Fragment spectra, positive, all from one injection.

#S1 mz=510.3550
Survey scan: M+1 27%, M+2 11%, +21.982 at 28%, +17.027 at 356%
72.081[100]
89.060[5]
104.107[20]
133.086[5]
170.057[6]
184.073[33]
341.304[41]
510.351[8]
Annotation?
lysophosphatidylcholine; LPC 17:0; C25H52NO7P; [M+H]+. It comes off at 463 s. Collision energy 27.5.
Annotated peaks: 72.081 C4H10N+; 104.107 C5H14NO+; 170.057 C4H13NO4P+; 341.304 C21H41O3+; 510.351 C25H53NO7P+ (precursor)

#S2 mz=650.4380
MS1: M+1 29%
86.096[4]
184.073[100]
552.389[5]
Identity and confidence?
The ion is C33H65NO9P+. Likely class: Glycerophospholipids. Confidence 0.98. It comes off at 464 s. Collision energy 27.5.

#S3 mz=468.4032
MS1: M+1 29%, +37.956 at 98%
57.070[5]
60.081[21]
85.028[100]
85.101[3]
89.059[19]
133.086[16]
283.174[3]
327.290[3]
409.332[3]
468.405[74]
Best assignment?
Fragments are those of a acylcarnitine. Mass fits CAR 21:1, C28H53NO4, as [M+H]+. It comes off at 465 s. Collision energy 27.5.
Annotated peaks: 57.070 C4H9+; 60.081 C3H10N+; 85.028 C4H5O2+; 468.405 C28H54NO4+ (precursor)

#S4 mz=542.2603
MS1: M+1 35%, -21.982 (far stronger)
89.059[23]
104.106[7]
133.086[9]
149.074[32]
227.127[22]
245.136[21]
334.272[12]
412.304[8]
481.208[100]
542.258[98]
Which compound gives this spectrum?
The ion is C23H47KNNaO7P+. Another ion of the same compound would help confirm this. Confidence 0.96. It comes off at 471 s. Collision energy 27.5.
Annotated peaks: 89.059 C4H9O2+; 104.106 C5H14NO+; 133.086 C6H13O3+; 227.127 C12H19O4+; 334.272 C19H37NNaO2+; 481.208 C21H40KNaO6P+ loss of C2H7NO; 542.258 C23H47KNNaO7P+ (precursor)

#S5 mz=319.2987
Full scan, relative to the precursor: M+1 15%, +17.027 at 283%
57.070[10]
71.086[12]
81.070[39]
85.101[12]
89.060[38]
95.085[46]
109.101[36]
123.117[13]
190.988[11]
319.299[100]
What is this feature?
The ion is C22H39O+. Confidence 0.99. It comes off at 472 s. Collision energy 27.5.
Annotated peaks: 57.070 C4H9+; 71.086 C5H11+; 81.070 C6H9+; 85.101 C6H13+; 95.085 C7H11+; 109.101 C8H13+; 123.117 C9H15+; 319.299 C22H39O+ (precursor)

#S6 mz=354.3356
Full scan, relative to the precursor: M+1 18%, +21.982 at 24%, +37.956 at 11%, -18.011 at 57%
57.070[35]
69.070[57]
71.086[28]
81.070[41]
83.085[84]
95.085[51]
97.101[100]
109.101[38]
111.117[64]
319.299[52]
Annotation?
Level 3: related to FA 22:1 amide, with +O (+15.9949 Da). Ion C22H44NO2+, neutral C22H43NO2. The formula is firmer than the structure. It comes off at 473 s. Collision energy 27.5.
Annotated peaks: 57.070 C4H9+; 69.070 C5H9+; 71.086 C5H11+; 81.070 C6H9+; 83.085 C6H11+; 95.085 C7H11+; 97.101 C7H13+; 109.101 C8H13+; 111.117 C8H15+; 319.299 C22H39O+ loss of H2O + NH3

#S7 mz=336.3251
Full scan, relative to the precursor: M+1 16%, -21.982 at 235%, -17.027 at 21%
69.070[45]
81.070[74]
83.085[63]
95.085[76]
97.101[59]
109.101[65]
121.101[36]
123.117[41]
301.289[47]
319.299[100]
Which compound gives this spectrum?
Likely formula C22H41NO ([M+H]+, ion C22H42NO+). Confidence 0.93. It comes off at 473 s. Collision energy 27.5.
Annotated peaks: 69.070 C5H9+; 81.070 C6H9+; 83.085 C6H11+; 95.085 C7H11+; 97.101 C7H13+; 109.101 C8H13+; 121.101 C9H13+; 123.117 C9H15+; 301.289 C22H37+ loss of H2O + NH3; 319.299 C22H39O+ loss of NH3

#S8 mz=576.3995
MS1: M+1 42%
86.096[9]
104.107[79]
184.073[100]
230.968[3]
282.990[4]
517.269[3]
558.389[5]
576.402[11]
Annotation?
[M+H]+ of LPC 22:2, C30H58NO7P (rule-based lipid annotation). It comes off at 474 s. Collision energy 27.5.
Annotated peaks: 86.096 C5H12N+; 104.107 C5H14NO+; 558.389 C30H57NO6P+ loss of H2O; 576.402 C30H59NO7P+ (precursor)

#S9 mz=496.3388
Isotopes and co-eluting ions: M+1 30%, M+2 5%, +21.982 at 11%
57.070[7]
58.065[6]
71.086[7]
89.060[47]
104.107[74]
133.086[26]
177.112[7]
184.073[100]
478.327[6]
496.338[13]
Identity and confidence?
LPC 16:0, C24H50NO7P, [M+H]+; lysophosphatidylcholine by its class-specific fragments. It comes off at 476 s. Collision energy 27.5.
Annotated peaks: 57.070 C4H9+; 58.065 C3H8N+; 71.086 C5H11+; 104.107 C5H14NO+; 478.327 C24H49NO6P+ loss of H2O; 496.338 C24H51NO7P+ (precursor)

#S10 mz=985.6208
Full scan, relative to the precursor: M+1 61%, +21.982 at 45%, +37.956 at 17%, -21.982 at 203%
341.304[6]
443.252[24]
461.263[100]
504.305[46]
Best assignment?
The ion is C46H96N2NaO14P2+. Likely class: Glycerophospholipids. Confidence 0.97. It comes off at 476 s. Collision energy 27.5.
Annotated peaks: 504.305 C23H48NNaO7P+

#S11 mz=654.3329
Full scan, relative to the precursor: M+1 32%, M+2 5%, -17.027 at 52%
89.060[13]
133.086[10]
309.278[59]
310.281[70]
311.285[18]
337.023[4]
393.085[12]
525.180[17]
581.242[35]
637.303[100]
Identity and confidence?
Level 4: C28H49N5O11 | [M+Na]+. It comes off at 480 s. Collision energy 27.5.
Annotated peaks: 89.060 C4H9O2+; 133.086 C6H13O3+; 309.278 C20H37O2+; 310.281 C16H37N3NaO+; 393.085 C10H18N4NaO11+; 525.180 C20H30N4NaO11+; 581.242 C24H38N4NaO11+ loss of C4H11N; 637.303 C28H46N4NaO11+ loss of NH3

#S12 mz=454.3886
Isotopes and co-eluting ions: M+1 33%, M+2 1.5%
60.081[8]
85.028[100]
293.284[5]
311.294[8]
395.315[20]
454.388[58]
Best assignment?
[M+H]+ of CAR 20:1, C27H51NO4 (rule-based lipid annotation). It comes off at 487 s. Collision energy 27.5.
Annotated peaks: 60.081 C3H10N+; 85.028 C4H5O2+; 293.284 C20H37O+; 311.294 C20H39O2+; 395.315 C24H43O4+ loss of C3H9N; 454.388 C27H52NO4+ (precursor)

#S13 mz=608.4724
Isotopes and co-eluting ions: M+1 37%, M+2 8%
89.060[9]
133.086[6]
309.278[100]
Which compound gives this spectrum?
Likely formula C32H62O9 ([M+NH4]+, ion C32H66NO9+). Likely class: Fatty Acyls. Confidence 1.00. It comes off at 500 s. Collision energy 27.5.
Annotated peaks: 309.278 C20H37O2+
Possible structures for C32H62O9 [M+NH4]+ (probability): 0.21 CCCCCCCCC=CCCCCCCCC(=O)OCCOCCOCCOCCOCCOCCOCCO (in silico); 0.79 none of these

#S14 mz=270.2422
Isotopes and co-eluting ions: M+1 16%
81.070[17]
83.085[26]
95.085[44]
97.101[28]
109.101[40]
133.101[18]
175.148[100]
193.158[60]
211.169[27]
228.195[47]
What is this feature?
The ion is C16H32NO2+. Confidence 0.90. It comes off at 501 s. Collision energy 27.5.
Annotated peaks: 81.070 C6H9+; 83.085 C6H11+; 95.085 C7H11+; 97.101 C7H13+; 109.101 C8H13+; 133.101 C10H13+; 175.148 C13H19+ loss of C3H13NO2; 193.158 C13H21O+ loss of C3H11NO; 211.169 C13H23O2+ loss of C3H9N; 228.195 C13H26NO2+ loss of C3H6

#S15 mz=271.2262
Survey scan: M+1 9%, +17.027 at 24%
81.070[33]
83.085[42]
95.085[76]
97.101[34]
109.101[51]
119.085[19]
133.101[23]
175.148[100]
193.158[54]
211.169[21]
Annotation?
The ion is C16H31O3+. Confidence 0.92. It comes off at 502 s. Collision energy 27.5.
Annotated peaks: 81.070 C6H9+; 83.085 C6H11+; 95.085 C7H11+; 97.101 C7H13+; 109.101 C8H13+; 119.085 C9H11+; 133.101 C10H13+; 175.148 C13H19+ loss of C3H12O3; 193.158 C13H21O+ loss of C3H10O2; 211.169 C13H23O2+ loss of C3H8O

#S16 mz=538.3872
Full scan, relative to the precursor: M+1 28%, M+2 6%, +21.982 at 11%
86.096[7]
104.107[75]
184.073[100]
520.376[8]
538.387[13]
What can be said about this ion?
lysophosphatidylcholine; LPC 19:0; C27H56NO7P; [M+H]+. It comes off at 504 s. Collision energy 27.5.
Annotated peaks: 86.096 C5H12N+; 104.107 C5H14NO+; 520.376 C27H55NO6P+ loss of H2O; 538.387 C27H57NO7P+ (precursor)

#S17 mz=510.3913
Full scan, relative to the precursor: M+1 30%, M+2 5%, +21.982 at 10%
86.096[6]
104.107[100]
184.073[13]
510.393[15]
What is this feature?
[M+H]+ of LPC O-18:0, C26H56NO6P; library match, given at the level the spectrum supports. Belongs to ether lysophosphatidylcholine. It comes off at 506 s. Collision energy 27.5.
Annotated peaks: 86.096 C5H12N+; 104.107 C5H14NO+; 510.393 C26H57NO6P+ (precursor)

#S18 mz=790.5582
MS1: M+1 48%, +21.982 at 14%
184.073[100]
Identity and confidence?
The ion is C42H81NO10P+. Likely class: Glycerophospholipids. Confidence 0.99. It comes off at 510 s. Collision energy 27.5.

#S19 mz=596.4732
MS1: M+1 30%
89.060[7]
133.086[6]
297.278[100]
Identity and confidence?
Likely formula C31H62O9 ([M+NH4]+, ion C31H66NO9+). Likely class: Fatty Acyls. Confidence 0.90. It comes off at 514 s. Collision energy 27.5.
Annotated peaks: 297.278 C19H37O2+
Possible structures for C31H62O9 [M+NH4]+ (probability): 0.20 CCCCCCCCCCCCCCCCC(=O)OCCOCCOCCOCCOCCOCCOCCO (in silico); 0.80 none of these

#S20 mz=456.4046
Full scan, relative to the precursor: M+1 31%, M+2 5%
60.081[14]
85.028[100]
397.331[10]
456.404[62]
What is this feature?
Lipid: CAR 20:0 (C27H53NO4, [M+H]+). It comes off at 515 s. Collision energy 27.5.
Annotated peaks: 60.081 C3H10N+; 85.028 C4H5O2+; 397.331 C24H45O4+ loss of C3H9N; 456.404 C27H54NO4+ (precursor)

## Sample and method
MS platform: Thermo Q Exactive Orbitrap
This injection: method: positive mode; run type: pooled QC; genotype: CHCHD10 S55L Het; material: Heart; treatment: Control Diet; chromatography: Reversed phase; Imtakt Cadenza CD-C18 (150 x 2.1mm, 3um)
Project: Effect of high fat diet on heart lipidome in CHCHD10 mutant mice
